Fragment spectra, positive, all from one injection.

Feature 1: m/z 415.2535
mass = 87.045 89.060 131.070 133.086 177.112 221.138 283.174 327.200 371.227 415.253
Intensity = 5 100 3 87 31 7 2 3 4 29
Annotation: [M+H]+ of Nonaethylene glycol (C18H38O10); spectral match. OCCOCCOCCOCCOCCOCCOCCOCCOCCO. Retention 186 s.
Peak formulas, by exact mass: m/z 415.253 precursor; m/z 371.227 C16H35O9+ (loss of C2H4O); m/z 327.200 C14H31O8+ (loss of C4H8O2); m/z 221.138 C10H21O5+; m/z 177.112 C8H17O4+; m/z 133.086 C6H13O3+; m/z 131.070 C6H11O3+; m/z 89.060 C4H9O2+; m/z 87.045 C4H7O2+

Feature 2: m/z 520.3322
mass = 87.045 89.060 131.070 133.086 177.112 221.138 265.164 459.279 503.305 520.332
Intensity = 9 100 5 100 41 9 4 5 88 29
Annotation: Tentative: undecaethylene glycol (C22H46O12, [M+NH4]+), OCCOCCOCCOCCOCCOCCOCCOCCOCCOCCOCCO, or a close isomer. Belongs to Organic oxygen compounds > Organooxygen compounds. Retention 196 s.
Peak formulas, by exact mass: m/z 520.332 precursor; m/z 503.305 C22H47O12+ (loss of NH3); m/z 221.138 C10H21O5+; m/z 177.112 C8H17O4+; m/z 133.086 C6H13O3+; m/z 131.070 C6H11O3+; m/z 89.060 C4H9O2+; m/z 87.045 C4H7O2+

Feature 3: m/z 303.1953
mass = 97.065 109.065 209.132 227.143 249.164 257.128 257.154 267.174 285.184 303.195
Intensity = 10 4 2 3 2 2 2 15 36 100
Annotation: Putatively 4-Androsten-11beta-ol-3,17-dione (C19H26O3, [M+H]+): CC12CC(O)C3C(CCC4=CC(=O)CCC43C)C1CCC2=O. Compound class: Lipids and lipid-like molecules > Steroids and steroid derivatives. Retention 270 s.
Peak formulas, by exact mass: m/z 303.195 precursor; m/z 285.184 C19H25O2+ (loss of H2O); m/z 267.174 C19H23O+ (loss of 2 H2O); m/z 257.154 C17H21O2+ (loss of C2H6O); m/z 249.164 C19H21+ (loss of 3 H2O); m/z 227.143 C16H19O+ (loss of C3H8O2); m/z 209.132 C16H17+ (loss of C3H10O3); m/z 109.065 C7H9O+; m/z 97.065 C6H9O+

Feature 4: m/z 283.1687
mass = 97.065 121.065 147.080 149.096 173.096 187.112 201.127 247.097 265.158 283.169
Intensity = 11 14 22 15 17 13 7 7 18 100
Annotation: Level 3: C19H22O2 | [M+H]+ | Androsta-1, 4, 6-triene-3, 17-dione or isomer | CC12C=CC(=O)C=C1C=CC1C2CCC2(C)C(=O)CCC12. Retention 263 s.
Peak formulas, by exact mass: m/z 283.169 precursor; m/z 265.158 C19H21O+ (loss of H2O); m/z 187.112 C13H15O+ (loss of C6H8O); m/z 173.096 C12H13O+; m/z 149.096 C10H13O+; m/z 147.080 C10H11O+; m/z 121.065 C8H9O+; m/z 97.065 C6H9O+

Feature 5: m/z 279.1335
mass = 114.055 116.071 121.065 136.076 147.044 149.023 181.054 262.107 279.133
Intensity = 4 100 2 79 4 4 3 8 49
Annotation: Putatively tyrosyl-proline (C14H18N2O4, [M+H]+): c1(CC(N)C(=O)N2CCCC2C(=O)O)ccc(O)cc1. Class: Organic acids and derivatives > Carboxylic acids and derivatives. Retention 80 s.
Peak formulas, by exact mass: m/z 279.133 precursor; m/z 262.107 C14H16NO4+ (loss of NH3); m/z 147.044 C9H7O2+; m/z 136.076 C8H10NO+ tyrosine immonium; m/z 121.065 C8H9O+; m/z 116.071 C5H10NO2+; m/z 114.055 C5H8NO2+

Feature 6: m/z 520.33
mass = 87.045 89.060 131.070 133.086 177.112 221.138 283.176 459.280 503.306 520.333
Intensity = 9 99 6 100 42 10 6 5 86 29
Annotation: C22H46O12, [M+NH4]+: undecaethylene glycol or an isomer (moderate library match). OCCOCCOCCOCCOCCOCCOCCOCCOCCOCCOCCO. Compound class: Organic oxygen compounds > Organooxygen compounds. Retention 202 s.
Peak formulas, by exact mass: m/z 520.333 precursor; m/z 503.306 C22H47O12+ (loss of NH3); m/z 221.138 C10H21O5+; m/z 177.112 C8H17O4+; m/z 133.086 C6H13O3+; m/z 131.070 C6H11O3+; m/z 89.060 C4H9O2+; m/z 87.045 C4H7O2+

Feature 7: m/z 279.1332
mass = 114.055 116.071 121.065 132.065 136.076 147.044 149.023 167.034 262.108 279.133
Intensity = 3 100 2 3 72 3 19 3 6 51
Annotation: Putatively tyrosyl-proline (C14H18N2O4, [M+H]+): NC(Cc1ccc(O)cc1)C(=O)N1CCCC1C(=O)O. Retention 86 s.
Peak formulas, by exact mass: m/z 279.133 precursor; m/z 262.108 C14H16NO4+ (loss of NH3); m/z 149.023 C8H5O3+; m/z 147.044 C9H7O2+; m/z 136.076 C8H10NO+ tyrosine immonium; m/z 116.071 C5H10NO2+; m/z 114.055 C5H8NO2+

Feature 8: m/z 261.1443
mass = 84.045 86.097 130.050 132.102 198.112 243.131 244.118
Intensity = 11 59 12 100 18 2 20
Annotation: C11H20N2O5, seen as [M+H]+. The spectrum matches gamma-Glutamylleucine, OC(=O)C(CC(C)C)NC(=O)CCC(N)C(=O)O (MSI level 2). Stereochemistry is not determined. Class: Organic acids and derivatives / Carboxylic acids and derivatives. Retention 120 s.
Peak formulas, by exact mass: m/z 244.118 C11H18NO5+ (loss of NH3); m/z 198.112 C10H16NO3+ (loss of CH5NO2); m/z 132.102 C6H14NO2+; m/z 130.050 C5H8NO3+; m/z 86.097 C5H12N+; m/z 84.045 C4H6NO+

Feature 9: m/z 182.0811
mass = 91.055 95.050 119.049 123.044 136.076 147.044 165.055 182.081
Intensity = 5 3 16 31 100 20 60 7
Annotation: Neutral formula C9H11NO3 ([M+H]+); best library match Tyrosine, SMILES c1(CC(N)C(=O)O)ccc(O)cc1. Retention 43 s.
Peak formulas, by exact mass: m/z 182.081 precursor; m/z 165.055 C9H9O3+ (loss of NH3); m/z 147.044 C9H7O2+ (loss of H2O + NH3); m/z 136.076 C8H10NO+ (loss of CH2O2); m/z 123.044 C7H7O2+ (loss of C2H5NO); m/z 119.049 C8H7O+ (loss of CH5NO2); m/z 95.050 C6H7O+ (loss of C3H5NO2); m/z 91.055 C7H7+ (loss of C2H5NO3)

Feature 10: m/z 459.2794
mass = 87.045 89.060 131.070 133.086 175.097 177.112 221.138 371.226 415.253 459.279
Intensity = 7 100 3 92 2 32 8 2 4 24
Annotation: Formula C20H42O11, ion [M+H]+. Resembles decaethylene glycol (OCCOCCOCCOCCOCCOCCOCCOCCOCCOCCO) but not peak for peak; possibly an isomer. (Organic oxygen compounds > Organooxygen compounds). Retention 193 s.
Peak formulas, by exact mass: m/z 459.279 precursor; m/z 415.253 C18H39O10+ (loss of C2H4O); m/z 221.138 C10H21O5+; m/z 177.112 C8H17O4+; m/z 175.097 C8H15O4+; m/z 133.086 C6H13O3+; m/z 131.070 C6H11O3+; m/z 89.060 C4H9O2+; m/z 87.045 C4H7O2+

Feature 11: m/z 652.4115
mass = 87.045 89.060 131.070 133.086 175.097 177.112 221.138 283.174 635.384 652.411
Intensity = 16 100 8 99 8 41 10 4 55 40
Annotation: Tentative: HO-PEG14-OH (C28H58O15, [M+NH4]+), OCCOCCOCCOCCOCCOCCOCCOCCOCCOCCOCCOCCOCCOCCO, or a close isomer. Retention 212 s.
Peak formulas, by exact mass: m/z 652.411 precursor; m/z 221.138 C10H21O5+; m/z 177.112 C8H17O4+; m/z 175.097 C8H15O4+; m/z 133.086 C6H13O3+; m/z 131.070 C6H11O3+; m/z 89.060 C4H9O2+; m/z 87.045 C4H7O2+

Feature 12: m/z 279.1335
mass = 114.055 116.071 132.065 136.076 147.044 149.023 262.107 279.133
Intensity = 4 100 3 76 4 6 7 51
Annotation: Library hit: tyrosyl-proline; C14H18N2O4; [M+H]+; NC(Cc1ccc(O)cc1)C(=O)N1CCCC1C(=O)O. Retention 75 s.
Peak formulas, by exact mass: m/z 279.133 precursor; m/z 262.107 C14H16NO4+ (loss of NH3); m/z 147.044 C9H7O2+; m/z 136.076 C8H10NO+ tyrosine immonium; m/z 116.071 C5H10NO2+; m/z 114.055 C5H8NO2+

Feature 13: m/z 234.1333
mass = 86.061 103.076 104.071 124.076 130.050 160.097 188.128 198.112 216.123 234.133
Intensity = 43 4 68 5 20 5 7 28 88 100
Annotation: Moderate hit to Hopantenic acid, CC(C)(CO)C(O)C(=O)NCCCC(=O)O; C10H19NO5 as [M+H]+. The formula is firmer than the structure. Retention 121 s.
Peak formulas, by exact mass: m/z 234.133 precursor; m/z 216.123 C10H18NO4+ (loss of H2O); m/z 198.112 C10H16NO3+ (loss of 2 H2O); m/z 130.050 C5H8NO3+; m/z 104.071 C4H10NO2+; m/z 103.076 C5H11O2+; m/z 86.061 C4H8NO+

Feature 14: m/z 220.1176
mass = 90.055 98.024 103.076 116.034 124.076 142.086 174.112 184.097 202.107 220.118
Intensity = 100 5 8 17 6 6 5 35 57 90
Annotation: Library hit: pantothenic acid; C9H17NO5; [M+H]+; CC(C)(CO)C(O)C(=O)NCCC(=O)O. (Organic oxygen compounds / Organooxygen compounds). Retention 73 s.
Peak formulas, by exact mass: m/z 220.118 precursor; m/z 202.107 C9H16NO4+ (loss of H2O); m/z 184.097 C9H14NO3+ (loss of 2 H2O); m/z 174.112 C8H16NO3+ (loss of CH2O2); m/z 142.086 C7H12NO2+ (loss of C2H6O3); m/z 124.076 C7H10NO+ (loss of C2H8O4); m/z 116.034 C4H6NO3+; m/z 103.076 C5H11O2+; m/z 98.024 C4H4NO2+; m/z 90.055 C3H8NO2+

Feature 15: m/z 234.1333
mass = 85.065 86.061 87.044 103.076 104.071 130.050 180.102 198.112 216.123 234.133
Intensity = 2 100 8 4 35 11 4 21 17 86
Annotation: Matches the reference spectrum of Hopantenic acid. Formula C10H19NO5, ion [M+H]+, structure CC(C)(CO)C(O)C(=O)NCCCC(=O)O. Retention 111 s.
Peak formulas, by exact mass: m/z 234.133 precursor; m/z 216.123 C10H18NO4+ (loss of H2O); m/z 198.112 C10H16NO3+ (loss of 2 H2O); m/z 180.102 C10H14NO2+ (loss of 3 H2O); m/z 130.050 C5H8NO3+; m/z 104.071 C4H10NO2+; m/z 103.076 C5H11O2+; m/z 87.044 C4H7O2+; m/z 86.061 C4H8NO+; m/z 85.065 C5H9O+

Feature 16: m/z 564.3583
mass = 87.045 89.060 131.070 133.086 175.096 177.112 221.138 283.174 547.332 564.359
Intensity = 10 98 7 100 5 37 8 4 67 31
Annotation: dodecaethylene glycol, C24H50O13, [M+NH4]+, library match (level 2). SMILES OCCOCCOCCOCCOCCOCCOCCOCCOCCOCCOCCOCCO. (Organooxygen compounds). Retention 203 s.
Peak formulas, by exact mass: m/z 564.359 precursor; m/z 547.332 C24H51O13+ (loss of NH3); m/z 221.138 C10H21O5+; m/z 177.112 C8H17O4+; m/z 175.096 C8H15O4+; m/z 133.086 C6H13O3+; m/z 131.070 C6H11O3+; m/z 89.060 C4H9O2+; m/z 87.045 C4H7O2+

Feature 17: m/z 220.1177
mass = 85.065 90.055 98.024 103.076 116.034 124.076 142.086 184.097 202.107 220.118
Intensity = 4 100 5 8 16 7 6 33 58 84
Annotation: Putatively pantothenic acid (C9H17NO5, [M+H]+): OCC(C)(C)C(O)C(=O)NCCC(=O)O. Retention 67 s.
Peak formulas, by exact mass: m/z 220.118 precursor; m/z 202.107 C9H16NO4+ (loss of H2O); m/z 184.097 C9H14NO3+ (loss of 2 H2O); m/z 142.086 C7H12NO2+ (loss of C2H6O3); m/z 124.076 C7H10NO+ (loss of C2H8O4); m/z 116.034 C4H6NO3+; m/z 103.076 C5H11O2+; m/z 98.024 C4H4NO2+; m/z 90.055 C3H8NO2+; m/z 85.065 C5H9O+

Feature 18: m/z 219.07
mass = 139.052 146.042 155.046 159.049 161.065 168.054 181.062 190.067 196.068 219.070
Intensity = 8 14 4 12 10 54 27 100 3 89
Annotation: Not annotated. Retention 171 s.

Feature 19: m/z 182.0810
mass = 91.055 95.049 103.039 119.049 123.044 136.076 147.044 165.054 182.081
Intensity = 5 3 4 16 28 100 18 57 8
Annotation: [M+H]+, C9H11NO3, NC(Cc1ccc(O)cc1)C(=O)O, Tyrosine [level 2]. Retention 49 s.
Peak formulas, by exact mass: m/z 182.081 precursor; m/z 165.054 C9H9O3+ (loss of NH3); m/z 147.044 C9H7O2+ (loss of H2O + NH3); m/z 136.076 C8H10NO+ (loss of CH2O2); m/z 123.044 C7H7O2+ (loss of C2H5NO); m/z 119.049 C8H7O+ (loss of CH5NO2); m/z 95.049 C6H7O+ (loss of C3H5NO2); m/z 91.055 C7H7+ (loss of C2H5NO3)

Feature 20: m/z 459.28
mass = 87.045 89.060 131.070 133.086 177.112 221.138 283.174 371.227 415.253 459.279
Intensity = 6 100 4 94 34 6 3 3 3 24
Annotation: Tentative: decaethylene glycol (C20H42O11, [M+H]+), OCCOCCOCCOCCOCCOCCOCCOCCOCCOCCO, or a close isomer. Compound class: Organic oxygen compounds > Organooxygen compounds. Retention 186 s.
Peak formulas, by exact mass: m/z 459.279 precursor; m/z 415.253 C18H39O10+ (loss of C2H4O); m/z 371.227 C16H35O9+ (loss of C4H8O2); m/z 283.174 C12H27O7+; m/z 221.138 C10H21O5+; m/z 177.112 C8H17O4+; m/z 133.086 C6H13O3+; m/z 131.070 C6H11O3+; m/z 89.060 C4H9O2+; m/z 87.045 C4H7O2+

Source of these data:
Organism: Homo sapiens
Mass spectrometer: Q Exactive
Study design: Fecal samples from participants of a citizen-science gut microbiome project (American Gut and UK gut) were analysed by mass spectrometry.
Method: Q Exactive
Material: feces
Project: AMG SeedGrant
